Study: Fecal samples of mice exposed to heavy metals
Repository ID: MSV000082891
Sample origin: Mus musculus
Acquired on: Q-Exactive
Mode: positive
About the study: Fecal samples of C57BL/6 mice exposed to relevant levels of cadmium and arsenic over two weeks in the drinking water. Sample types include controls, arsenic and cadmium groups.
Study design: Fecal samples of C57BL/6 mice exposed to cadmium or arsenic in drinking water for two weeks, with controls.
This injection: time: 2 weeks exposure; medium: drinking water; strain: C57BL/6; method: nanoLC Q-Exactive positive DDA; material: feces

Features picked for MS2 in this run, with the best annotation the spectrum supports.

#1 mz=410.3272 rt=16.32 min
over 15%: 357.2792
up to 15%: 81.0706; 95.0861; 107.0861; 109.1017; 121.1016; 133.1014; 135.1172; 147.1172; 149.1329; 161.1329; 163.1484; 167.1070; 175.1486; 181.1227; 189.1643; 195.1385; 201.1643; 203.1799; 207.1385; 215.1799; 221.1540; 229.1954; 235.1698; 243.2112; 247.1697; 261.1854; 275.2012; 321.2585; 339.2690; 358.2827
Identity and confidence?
ChenoDeoxyCholic acid, CC(CCC(=O)O)C1CCC2C3C(O)CC4CC(O)CCC4(C)C3CCC12C or a close isomer (C24H40O4, [M+NH4]+). Likely class: Steroids and steroid derivatives.
Peak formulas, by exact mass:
81.0706 C6H9+
135.1172 C10H15+
147.1172 C11H15+
149.1329 C11H17+
161.1329 C12H17+
163.1484 C12H19+
175.1486 C13H19+
189.1643 C14H21+
195.1385 C12H19O2+
215.1799 C16H23+
221.1540 C14H21O2+
321.2585 C24H33+ (H11NO4 lost)
339.2690 C24H35O+ (H9NO3 lost)
357.2792 C24H37O2+ (2 H2O + NH3 lost)
Candidates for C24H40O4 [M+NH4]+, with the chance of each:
Deoxycholic acid, CC(CCC(=O)O)C1CCC2C3CCC4CC(O)CCC4(C)C3CC(O)C12C, p=0.30
ChenoDeoxyCholic acid, CC(CCC(=O)O)C1CCC2C3C(O)CC4CC(O)CCC4(C)C3CCC12C, p=0.11
Hyodeoxycholic acid, CC(CCC(=O)O)C1CCC2C3CC(O)C4CC(O)CCC4(C)C3CCC12C, p=0.09
11beta,12beta-Dihydroxy-5beta-cholan-24-oic Acid, CC(CCC(=O)O)C1CCC2C3CCC4CCCCC4(C)C3C(O)C(O)C12C, p=0.05
CC(CCC(=O)O)C1CCC2C3CCC4CC(O)CCC4(C)C3C(O)CC12C, p=0.05
other, p=0.40

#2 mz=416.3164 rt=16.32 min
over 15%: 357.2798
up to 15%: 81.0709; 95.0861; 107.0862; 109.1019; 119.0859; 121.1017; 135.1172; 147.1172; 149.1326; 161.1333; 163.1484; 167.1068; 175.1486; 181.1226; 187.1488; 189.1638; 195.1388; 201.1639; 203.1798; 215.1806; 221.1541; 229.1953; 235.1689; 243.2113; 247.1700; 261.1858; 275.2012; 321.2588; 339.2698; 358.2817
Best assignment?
Ion formula C26H42NO3+; adduct and structure open. Likely class: Steroids and steroid derivatives.
Peak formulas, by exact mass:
81.0709 C6H9+
95.0861 C7H11+
107.0862 C8H11+
109.1019 C8H13+
119.0859 C9H11+
121.1017 C9H13+
135.1172 C10H15+
147.1172 C11H15+
149.1326 C11H17+
161.1333 C12H17+
163.1484 C12H19+
175.1486 C13H19+
181.1226 C11H17O2+
189.1638 C14H21+
195.1388 C12H19O2+
201.1639 C15H21+
215.1806 C16H23+
221.1541 C14H21O2+
229.1953 C17H25+
243.2113 C18H27+
247.1700 C16H23O2+
261.1858 C17H25O2+
275.2012 C18H27O2+
321.2588 C24H33+ (C2H9NO3 lost)
339.2698 C24H35O+ (C2H7NO2 lost)
357.2798 C24H37O2+ (C2H5NO lost)

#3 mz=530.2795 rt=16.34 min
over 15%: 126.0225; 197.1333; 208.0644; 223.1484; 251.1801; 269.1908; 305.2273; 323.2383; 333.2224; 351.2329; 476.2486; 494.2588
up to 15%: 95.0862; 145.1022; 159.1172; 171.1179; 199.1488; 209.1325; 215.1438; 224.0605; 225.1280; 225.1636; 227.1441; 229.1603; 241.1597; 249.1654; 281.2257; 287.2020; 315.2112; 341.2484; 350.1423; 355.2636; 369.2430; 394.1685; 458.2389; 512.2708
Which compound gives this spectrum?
C26H44NO8S+; most likely C26H43NO8S as [M+H]+. No structure assigned.
Peak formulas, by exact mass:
95.0862 C7H11+
126.0225 C2H8NO3S+
145.1022 C11H13+
159.1172 C12H15+
171.1179 C13H15+
197.1333 C15H17+
199.1488 C15H19+
208.0644 C7H14NO4S+
209.1325 C16H17+
215.1438 C15H19O+
223.1484 C17H19+
224.0605 C7H14NO5S+
225.1280 C16H17O+
227.1441 C16H19O+
229.1603 C16H21O+
241.1597 C17H21O+
249.1654 C19H21+
251.1801 C19H23+
269.1908 C19H25O+
287.2020 C19H27O2+
305.2273 C23H29+
315.2112 C24H27+
323.2383 C23H31O+
333.2224 C24H29O+
341.2484 C23H33O2+
351.2329 C24H31O2+
355.2636 C24H35O2+
369.2430 C24H33O3+
458.2389 C26H36NO4S+ (H8O4 lost)
476.2486 C26H38NO5S+ (3 H2O lost)
494.2588 C26H40NO6S+ (2 H2O lost)
512.2708 C26H42NO7S+ (H2O lost)
Candidates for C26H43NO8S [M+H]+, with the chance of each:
CC(C=CC(=O)NCCS(=O)(=O)O)C1CCC2C3C(O)C(O)C4CC(O)CCC4(C)C3CC(O)C12C, p=0.27
CC(C=CC(=O)NCCS(=O)(=O)O)C1CCC2C3C(O)C(O)C4CC(O)C(O)CC4(C)C3CCC12C (in silico), p=0.03
other, p=0.70

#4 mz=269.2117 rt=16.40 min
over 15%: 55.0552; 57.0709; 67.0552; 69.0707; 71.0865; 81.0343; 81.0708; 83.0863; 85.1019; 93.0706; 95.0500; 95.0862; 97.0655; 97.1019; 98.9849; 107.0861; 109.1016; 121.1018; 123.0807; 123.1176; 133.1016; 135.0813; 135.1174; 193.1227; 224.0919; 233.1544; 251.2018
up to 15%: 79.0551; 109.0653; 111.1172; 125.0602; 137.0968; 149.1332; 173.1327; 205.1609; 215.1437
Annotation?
Ion formula C16H29O3+; adduct and structure open.
Peak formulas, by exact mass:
55.0552 C4H7+
57.0709 C4H9+
67.0552 C5H7+
69.0707 C5H9+
71.0865 C5H11+
79.0551 C6H7+
81.0343 C5H5O+
81.0708 C6H9+
83.0863 C6H11+
85.1019 C6H13+
93.0706 C7H9+
95.0500 C6H7O+
95.0862 C7H11+
97.0655 C6H9O+
97.1019 C7H13+
107.0861 C8H11+
109.0653 C7H9O+
109.1016 C8H13+
111.1172 C8H15+
121.1018 C9H13+
123.0807 C8H11O+
123.1176 C9H15+
125.0602 C7H9O2+
133.1016 C10H13+
135.0813 C9H11O+
135.1174 C10H15+
137.0968 C9H13O+
149.1332 C11H17+
173.1327 C13H17+ (C3H12O3 lost)
205.1609 C14H21O+ (C2H8O2 lost)
251.2018 C16H27O2+ (H2O lost)

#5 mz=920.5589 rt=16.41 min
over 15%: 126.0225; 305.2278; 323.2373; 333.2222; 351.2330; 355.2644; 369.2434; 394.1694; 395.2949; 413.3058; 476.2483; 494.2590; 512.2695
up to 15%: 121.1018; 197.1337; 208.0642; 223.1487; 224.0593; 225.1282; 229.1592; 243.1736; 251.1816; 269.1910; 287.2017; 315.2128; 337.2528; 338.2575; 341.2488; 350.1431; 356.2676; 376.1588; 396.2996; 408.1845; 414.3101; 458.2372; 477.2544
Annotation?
No confident match or formula.
